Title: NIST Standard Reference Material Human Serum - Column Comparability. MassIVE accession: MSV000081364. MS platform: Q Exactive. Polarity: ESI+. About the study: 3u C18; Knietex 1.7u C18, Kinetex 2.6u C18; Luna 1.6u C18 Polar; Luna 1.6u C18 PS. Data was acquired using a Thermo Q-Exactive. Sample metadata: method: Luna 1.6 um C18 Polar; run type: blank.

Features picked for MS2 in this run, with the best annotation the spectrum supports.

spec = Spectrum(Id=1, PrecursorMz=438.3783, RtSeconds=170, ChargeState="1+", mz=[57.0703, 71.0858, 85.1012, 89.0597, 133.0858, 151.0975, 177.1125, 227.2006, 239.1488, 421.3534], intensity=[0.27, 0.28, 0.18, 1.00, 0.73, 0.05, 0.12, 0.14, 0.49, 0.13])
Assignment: C23H52NO6+; most likely C23H48O6 as [M+NH4]+. No structure assigned.
Peaks:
- 421.3534 = C23H49O6+ (loss of NH3)
- 239.1488 = C10H23O6+ (loss of C13H29N)
- 227.2006 = C14H27O2+
- 85.1012 = C6H13+
- 71.0858 = C5H11+
- 57.0703 = C4H9+
Structure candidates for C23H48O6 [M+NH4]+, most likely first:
- 2-[2-[2-[2-(2-tridecoxyethoxy)ethoxy]ethoxy]ethoxy]ethanol, CCCCCCCCCCCCCOCCOCCOCCOCCOCCO, p=0.30
- other, p=0.70

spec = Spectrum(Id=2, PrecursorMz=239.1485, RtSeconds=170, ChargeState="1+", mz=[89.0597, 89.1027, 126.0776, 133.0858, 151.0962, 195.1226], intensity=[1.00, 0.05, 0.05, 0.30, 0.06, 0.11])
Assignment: Ion formula C10H23O6+; adduct and structure open. May be an in-source fragment.
Peaks:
- 195.1226 = C8H19O5+ (loss of C2H4O)
- 151.0962 = C6H15O4+ (loss of C4H8O2)
- 133.0858 = C6H13O3+ (loss of C4H10O3)
- 89.0597 = C4H9O2+ (loss of C6H14O4)

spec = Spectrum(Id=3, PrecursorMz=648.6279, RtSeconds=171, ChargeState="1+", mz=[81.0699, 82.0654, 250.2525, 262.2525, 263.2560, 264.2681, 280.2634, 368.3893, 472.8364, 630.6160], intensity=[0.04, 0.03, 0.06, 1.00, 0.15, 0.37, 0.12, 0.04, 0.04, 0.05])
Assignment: C42H82NO3+; most likely C42H81NO3 as [M+H]+. No structure assigned.
Peaks:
- 630.6160 = C42H80NO2+ (loss of H2O)
- 280.2634 = C18H34NO+
- 264.2681 = C18H34N+
- 262.2525 = C18H32N+
- 250.2525 = C17H32N+
- 81.0699 = C6H9+

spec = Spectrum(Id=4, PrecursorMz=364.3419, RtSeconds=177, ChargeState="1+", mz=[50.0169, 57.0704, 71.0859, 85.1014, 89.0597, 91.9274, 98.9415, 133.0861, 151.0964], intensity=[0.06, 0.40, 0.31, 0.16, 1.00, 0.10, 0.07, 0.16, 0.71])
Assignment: C20H46NO4+; most likely C20H42O4 as [M+NH4]+. No structure assigned. Class: Organooxygen compounds.
Peaks:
- 151.0964 = C6H15O4+
- 85.1014 = C6H13+
- 71.0859 = C5H11+
- 57.0704 = C4H9+
Structure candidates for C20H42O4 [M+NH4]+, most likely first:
- 2-[2-(2-tetradecoxyethoxy)ethoxy]ethanol, CCCCCCCCCCCCCCOCCOCCOCCO, p=0.61
- other, p=0.39

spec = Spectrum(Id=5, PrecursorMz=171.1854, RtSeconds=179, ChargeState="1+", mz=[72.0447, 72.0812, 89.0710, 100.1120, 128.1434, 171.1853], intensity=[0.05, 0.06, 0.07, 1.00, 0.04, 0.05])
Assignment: C10H23N2+; most likely C10H22N2 as [M+H]+. No structure assigned.
Peaks:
- 171.1853 = precursor
- 128.1434 = C8H18N+ (loss of C2H5N)
- 100.1120 = C6H14N+ (loss of C4H9N)
- 72.0812 = C4H10N+ (loss of C6H13N)

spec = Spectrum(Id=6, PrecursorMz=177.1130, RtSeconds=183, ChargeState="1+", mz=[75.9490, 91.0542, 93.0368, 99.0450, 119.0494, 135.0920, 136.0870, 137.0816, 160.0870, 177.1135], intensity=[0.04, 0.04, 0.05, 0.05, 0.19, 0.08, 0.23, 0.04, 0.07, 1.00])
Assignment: Ion formula C9H13N4+; adduct and structure open.
Peaks:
- 177.1135 = precursor
- 160.0870 = C9H10N3+ (loss of NH3)
- 137.0816 = C6H9N4+ (loss of C3H4)
- 136.0870 = C7H10N3+ (loss of C2H3N)
- 135.0920 = C8H11N2+ (loss of CH2N2)
- 91.0542 = C7H7+ (loss of C2H6N4)

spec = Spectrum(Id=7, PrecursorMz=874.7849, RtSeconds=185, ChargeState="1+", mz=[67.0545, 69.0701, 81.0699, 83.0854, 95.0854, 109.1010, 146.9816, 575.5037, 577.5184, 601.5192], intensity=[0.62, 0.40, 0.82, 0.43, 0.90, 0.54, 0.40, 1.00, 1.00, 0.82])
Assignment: Ion formula C55H104NO6+; adduct and structure open.
Peaks:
- 601.5192 = C39H69O4+
- 577.5184 = C37H69O4+
- 575.5037 = C37H67O4+
- 109.1010 = C8H13+
- 95.0854 = C7H11+
- 83.0854 = C6H11+
- 81.0699 = C6H9+
- 69.0701 = C5H9+
- 67.0545 = C5H7+

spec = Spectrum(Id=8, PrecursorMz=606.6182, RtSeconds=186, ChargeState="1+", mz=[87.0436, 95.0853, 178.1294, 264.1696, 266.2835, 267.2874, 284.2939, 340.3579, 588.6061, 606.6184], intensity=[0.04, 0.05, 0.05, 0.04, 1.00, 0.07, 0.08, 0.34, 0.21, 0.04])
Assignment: Ion formula C40H80NO2+; adduct and structure open.
Peaks:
- 606.6184 = precursor
- 588.6061 = C40H78NO+ (loss of H2O)
- 340.3579 = C22H46NO+
- 284.2939 = C18H38NO+
- 266.2835 = C18H36N+
- 95.0853 = C7H11+
- 87.0436 = C4H7O2+

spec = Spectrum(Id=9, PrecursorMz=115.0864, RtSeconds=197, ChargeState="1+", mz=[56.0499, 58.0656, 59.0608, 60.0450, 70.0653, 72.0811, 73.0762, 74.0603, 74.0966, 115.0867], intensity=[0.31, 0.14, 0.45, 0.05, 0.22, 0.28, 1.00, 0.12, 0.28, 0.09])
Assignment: C5H11N2O+; most likely C5H10N2O as [M+H]+. No structure assigned.
Peaks:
- 115.0867 = precursor
- 74.0603 = C3H8NO+ (loss of C2H3N)
- 73.0762 = C3H9N2+ (loss of C2H2O)
- 72.0811 = C4H10N+ (loss of HNCO)
- 70.0653 = C4H8N+ (loss of CH3NO)
- 60.0450 = C2H6NO+ (loss of C3H5N)
- 59.0608 = C2H7N2+ (loss of C3H4O)
- 58.0656 = C3H8N+ (loss of C2H3NO)
- 56.0499 = C3H6N+ (loss of C2H5NO)

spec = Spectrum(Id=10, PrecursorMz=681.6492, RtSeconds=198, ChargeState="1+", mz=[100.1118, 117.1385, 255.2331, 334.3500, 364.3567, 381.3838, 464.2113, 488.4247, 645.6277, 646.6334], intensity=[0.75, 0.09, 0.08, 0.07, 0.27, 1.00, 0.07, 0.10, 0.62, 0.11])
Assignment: C42H85N2O4+; most likely C42H84N2O4 as [M+H]+. No structure assigned.
Peaks:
- 645.6277 = C42H81N2O2+ (loss of 2 H2O)
- 381.3838 = C24H49N2O+
- 364.3567 = C24H46NO+
- 117.1385 = C6H17N2+
- 100.1118 = C6H14N+
Structure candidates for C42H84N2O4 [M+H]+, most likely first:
- CCCCCCC(O)CCCCCCCCCCC(=O)NCCCCCCNC(=O)CCCCCCCCCCC(O)CCCCCC, p=0.30
- other, p=0.70

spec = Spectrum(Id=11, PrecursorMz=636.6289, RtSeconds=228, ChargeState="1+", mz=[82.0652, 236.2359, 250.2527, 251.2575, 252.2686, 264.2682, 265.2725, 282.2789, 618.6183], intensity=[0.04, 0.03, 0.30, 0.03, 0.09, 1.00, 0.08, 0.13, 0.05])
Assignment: Lipid: Cer 41:1;O2 (C41H81NO3, [M+H]+).
Peaks:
- 618.6183 = C41H80NO2+ (loss of H2O)
- 282.2789 = C18H36NO+
- 264.2682 = C18H34N+
- 252.2686 = C17H34N+
- 250.2527 = C17H32N+
- 82.0652 = C5H8N+

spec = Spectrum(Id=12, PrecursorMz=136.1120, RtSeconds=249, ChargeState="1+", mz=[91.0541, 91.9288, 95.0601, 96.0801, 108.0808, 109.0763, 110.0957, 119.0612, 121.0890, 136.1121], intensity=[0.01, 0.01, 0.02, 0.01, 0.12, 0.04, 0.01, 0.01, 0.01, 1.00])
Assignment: Ion formula C9H14N+; adduct and structure open.
Peaks:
- 136.1121 = precursor
- 110.0957 = C7H12N+ (loss of C2H2)
- 108.0808 = C7H10N+ (loss of C2H4)
- 96.0801 = C6H10N+ (loss of C3H4)
- 91.0541 = C7H7+ (loss of C2H7N)

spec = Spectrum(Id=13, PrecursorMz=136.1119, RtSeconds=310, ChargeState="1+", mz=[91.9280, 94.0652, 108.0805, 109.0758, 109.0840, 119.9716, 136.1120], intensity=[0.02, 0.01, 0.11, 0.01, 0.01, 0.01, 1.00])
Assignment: Ion formula C9H14N+; adduct and structure open.
Peaks:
- 136.1120 = precursor
- 108.0805 = C7H10N+ (loss of C2H4)
- 94.0652 = C6H8N+ (loss of C3H6)

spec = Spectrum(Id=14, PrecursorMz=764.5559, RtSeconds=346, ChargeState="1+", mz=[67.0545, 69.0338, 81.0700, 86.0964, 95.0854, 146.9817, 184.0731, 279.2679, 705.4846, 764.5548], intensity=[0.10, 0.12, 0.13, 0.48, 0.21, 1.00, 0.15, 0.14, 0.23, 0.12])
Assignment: Ion formula C42H80NNaO7P+; adduct and structure open.
Peaks:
- 764.5548 = precursor
- 705.4846 = C39H71NaO7P+ (loss of C3H9N)
- 279.2679 = C19H35O+
- 146.9817 = C2H5NaO4P+
- 95.0854 = C7H11+
- 86.0964 = C5H12N+
- 81.0700 = C6H9+
- 69.0338 = C4H5O+
- 67.0545 = C5H7+

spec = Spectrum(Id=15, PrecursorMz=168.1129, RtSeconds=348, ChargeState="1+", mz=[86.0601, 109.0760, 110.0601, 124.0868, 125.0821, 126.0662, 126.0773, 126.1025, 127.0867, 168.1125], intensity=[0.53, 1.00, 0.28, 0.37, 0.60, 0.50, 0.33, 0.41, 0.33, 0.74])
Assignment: Ion formula C8H14N3O+; adduct and structure open.
Peaks:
- 168.1125 = precursor
- 127.0867 = C6H11N2O+ (loss of C2H3N)
- 126.1025 = C6H12N3+ (loss of C2H2O)
- 126.0662 = C5H8N3O+ (loss of C3H6)
- 124.0868 = C6H10N3+ (loss of C2H4O)
- 110.0601 = C6H8NO+ (loss of C2H6N2)
- 109.0760 = C6H9N2+ (loss of C2H5NO)
- 86.0601 = C4H8NO+ (loss of C4H6N2)

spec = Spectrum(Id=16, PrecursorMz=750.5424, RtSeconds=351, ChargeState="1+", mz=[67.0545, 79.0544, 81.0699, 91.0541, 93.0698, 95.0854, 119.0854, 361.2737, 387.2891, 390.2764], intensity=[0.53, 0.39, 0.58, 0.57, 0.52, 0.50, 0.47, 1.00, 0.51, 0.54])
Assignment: Ion formula C43H77NO7P+; adduct and structure open. Class: Glycerophospholipids.
Peaks:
- 390.2764 = C20H41NO4P+
- 387.2891 = C25H39O3+
- 361.2737 = C23H37O3+
- 119.0854 = C9H11+
- 95.0854 = C7H11+
- 93.0698 = C7H9+
- 91.0541 = C7H7+
- 81.0699 = C6H9+
- 79.0544 = C6H7+
- 67.0545 = C5H7+

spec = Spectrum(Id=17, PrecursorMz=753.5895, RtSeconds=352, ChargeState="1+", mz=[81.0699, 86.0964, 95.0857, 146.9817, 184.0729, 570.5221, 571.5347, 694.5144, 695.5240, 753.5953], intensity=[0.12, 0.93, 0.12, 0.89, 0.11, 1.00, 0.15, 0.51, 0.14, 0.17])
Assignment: [M+Na]+ of SM 36:1;O2, C41H83N2O6P.
Peaks:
- 753.5953 = precursor
- 694.5144 = C38H74NNaO6P+ (loss of C3H9N)
- 146.9817 = C2H5NaO4P+
- 95.0857 = C7H11+
- 86.0964 = C5H12N+
- 81.0699 = C6H9+

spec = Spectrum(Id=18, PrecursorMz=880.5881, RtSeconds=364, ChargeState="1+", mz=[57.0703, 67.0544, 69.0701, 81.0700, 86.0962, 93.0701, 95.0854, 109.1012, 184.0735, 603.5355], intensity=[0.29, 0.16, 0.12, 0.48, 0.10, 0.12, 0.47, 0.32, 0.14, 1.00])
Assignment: Ion formula C45H87NO13P+; adduct and structure open.
Peaks:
- 603.5355 = C39H71O4+
- 184.0735 = C5H15NO4P+
- 109.1012 = C8H13+
- 95.0854 = C7H11+
- 93.0701 = C7H9+
- 81.0700 = C6H9+
- 69.0701 = C5H9+
- 67.0544 = C5H7+
- 57.0703 = C4H9+

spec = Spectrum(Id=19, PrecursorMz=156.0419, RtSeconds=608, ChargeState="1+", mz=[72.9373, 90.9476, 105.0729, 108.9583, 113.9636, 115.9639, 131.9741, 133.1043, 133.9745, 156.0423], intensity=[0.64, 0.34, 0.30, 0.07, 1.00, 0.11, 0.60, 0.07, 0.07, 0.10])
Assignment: Not annotated.

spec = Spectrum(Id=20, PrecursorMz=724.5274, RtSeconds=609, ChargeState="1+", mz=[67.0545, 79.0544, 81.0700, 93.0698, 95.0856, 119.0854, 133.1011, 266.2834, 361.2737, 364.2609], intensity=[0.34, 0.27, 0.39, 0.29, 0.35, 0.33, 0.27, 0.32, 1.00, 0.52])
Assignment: Ion formula C41H75NO7P+; adduct and structure open.
Peaks:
- 364.2609 = C18H39NO4P+
- 361.2737 = C23H37O3+
- 266.2834 = C18H36N+
- 133.1011 = C10H13+
- 119.0854 = C9H11+
- 95.0856 = C7H11+
- 93.0698 = C7H9+
- 81.0700 = C6H9+
- 79.0544 = C6H7+
- 67.0545 = C5H7+
